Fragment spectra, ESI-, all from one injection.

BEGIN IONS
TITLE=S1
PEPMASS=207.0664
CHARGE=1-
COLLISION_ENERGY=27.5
105.035 5 C7H5O- (C4H6O3 lost)
133.030 40 C8H5O2- (C3H6O2 lost)
164.048 3
177.019 13 C9H5O4- (C2H6 lost)
192.043 100 C10H8O4-•
193.046 4
207.066 15 precursor
END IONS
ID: [M-H]- of Methyl ferulate (C11H12O4); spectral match. COC(=O)C=Cc1ccc(O)c(OC)c1. Compound class: Phenylpropanoids and polyketides > Cinnamic acids and derivatives.

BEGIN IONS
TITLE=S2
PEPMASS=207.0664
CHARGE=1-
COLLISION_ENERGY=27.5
57.035 15 C3H5O- (C8H6O3 lost)
109.066 3
137.098 5
145.066 13 C10H9O- (CH2O3 lost)
148.017 5
163.077 100 C10H11O2- (CO2 lost)
164.080 4
179.035 3
192.116 9
207.066 18 precursor
END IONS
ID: C11H11O4-; most likely C11H12O4 as [M-H]-. No structure assigned.
Possible structures for C11H12O4 [M-H]- (probability): 0.15 Benzylsuccinic acid, O=C(O)CC(Cc1ccccc1)C(=O)O; 0.85 not listed

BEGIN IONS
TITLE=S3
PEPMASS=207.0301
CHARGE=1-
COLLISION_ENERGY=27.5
68.998 10 C3HO2- (C7H6O3 lost)
109.030 12 C6H5O2- (C4H2O3 lost)
119.014 24
147.009 25
148.017 100
149.025 5 C8H5O3- (C2H2O2 lost)
175.004 18
179.035 58 C9H7O4- (CO lost)
207.030 39 precursor
END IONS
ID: Ion formula C10H7O5-; adduct and structure open.

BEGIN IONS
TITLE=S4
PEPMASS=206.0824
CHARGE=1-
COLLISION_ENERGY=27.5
58.030 35 C2H4NO- (C9H8O2 lost)
70.030 15 C3H4NO- (C8H8O2 lost)
72.009 7 C2H2NO2- (C9H10O lost)
87.009 3
91.056 23 C7H7- from *Cc1ccccc1
93.035 7
135.045 15
137.025 5
147.045 38 C9H7O2- from *C(Cc1ccccc1)C(=O)O
164.072 100 C9H10NO2- (C2H2O lost)
165.075 3
179.035 5
206.083 34 precursor
END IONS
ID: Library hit: N-acetylphenylalanine; C11H13NO3; [M-H]-; CC(=O)NC(Cc1ccccc1)C(=O)O.

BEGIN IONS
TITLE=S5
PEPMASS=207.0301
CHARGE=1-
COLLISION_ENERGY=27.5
65.003 5 C4HO- (C6H6O4 lost)
65.040 4
75.024 7
91.055 9 C7H7- (C3O5 lost)
93.035 5 C6H5O- (C4H2O4 lost)
105.035 3
107.050 13 C7H7O- (C3O4 lost)
119.014 6
121.030 3
131.014 16
133.030 4 C8H5O2- (C2H2O3 lost)
134.037 23 C8H6O2-•
135.045 51 C8H7O2- (C2O3 lost)
147.009 9
148.017 100
149.023 4
163.040 9 C9H7O3- (CO2 lost)
175.004 6
177.019 5 C9H5O4- (CH2O lost)
179.035 11 C9H7O4- (CO lost)
192.007 5
207.030 52 precursor
END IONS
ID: C10H7O5-; most likely C10H8O5 as [M-H]-. No structure assigned.
